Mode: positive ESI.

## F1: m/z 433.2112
MAJOR, above 25% of base peak: 229.1548 [C11H21N2O3+]
MINOR, below 25%: 177.0694, 205.0643, 210.0875 [C9H12N3O3+], 230.1587, 286.1760 [C13H24N3O4+], 302.1170 [C12H20N3O4S+], 369.2135 [C17H29N4O5+], 387.2061 [C17H31N4O4S+], 433.2103 [precursor]
Annotation?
Ion C18H33N4O6S+, likely [M+H]+ of C18H32N4O6S; structure open. Retention time: 1.8 min.

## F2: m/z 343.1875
MAJOR, above 25% of base peak: 284.1393 [C16H18N3O2+], 343.1877 [precursor]
MINOR, below 25%: 130.0651 [C9H8N+], 211.1074 [C8H13N5O2+•], 239.0232, 257.0331, 283.1553 [C16H19N4O+], 285.1435, 297.0871, 326.1611 [C17H20N5O2+]
Identity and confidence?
Ion C17H23N6O2+, likely [M+H]+ of C17H22N6O2; structure open. Retention time: 1.1 min.
Ranked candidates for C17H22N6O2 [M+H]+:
  NC(N)=NCCCC1NC(=O)C(Cc2c[nH]c3ccccc23)NC1=O, p=17%
  none of these, p=83%

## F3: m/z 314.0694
MAJOR, above 25% of base peak: 122.0270 [C3H8NO2S+], 151.0390 [C8H7O3+], 164.0376 [C5H10NO3S+]
MINOR, below 25%: 118.0321 [C4H8NOS+], 123.0440 [C7H7O2+], 130.0499 [C5H8NO3+], 146.0270 [C5H8NO2S+], 152.0567, 209.1283, 268.1655
What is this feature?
Ion C13H16NO6S+, likely [M+H]+ of C13H15NO6S; structure open. Retention time: 1.2 min.

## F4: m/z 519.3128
MAJOR, above 25% of base peak: 187.1077 [C8H15N2O3+], 201.1233, 229.1183 [C10H17N2O4+], 291.2026 [C12H27N4O4+], 319.2339 [C14H31N4O4+], 519.3129 [precursor]
MINOR, below 25%: 130.0863 [C6H12NO2+], 373.2082 [C16H29N4O6+], 401.2397 [C18H33N4O6+], 415.2181 [C18H31N4O7+]
Best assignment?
Ion C22H43N6O8+, likely [M+H]+ of C22H42N6O8; structure open. Retention time: 1.6 min.

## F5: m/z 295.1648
MAJOR, above 25% of base peak: 295.1652 [precursor]
MINOR, below 25%: 102.0550 [C4H8NO2+], 120.0808 [C8H10N+], 123.0805 [C8H11O+], 136.0759 [C8H10NO+], 161.1073 [C10H13N2+], 166.0862 [C9H12NO2+], 169.0974 [C8H13N2O2+], 278.1015, 287.1253
Best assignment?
Composition C15H23N2O4+; not identified further. Retention time: 1.6 min.

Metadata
Source: Streptomyces sp.
Mass spectrometer: Q Exactive
Preparation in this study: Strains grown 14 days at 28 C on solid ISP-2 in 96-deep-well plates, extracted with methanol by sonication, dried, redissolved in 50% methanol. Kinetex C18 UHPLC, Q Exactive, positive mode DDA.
Material: culture extract
Medium: ISP-2 agar
Method: C18 reversed phase, positive mode DDA, Q Exactive
Extract: methanol
Time: 14 days
Project: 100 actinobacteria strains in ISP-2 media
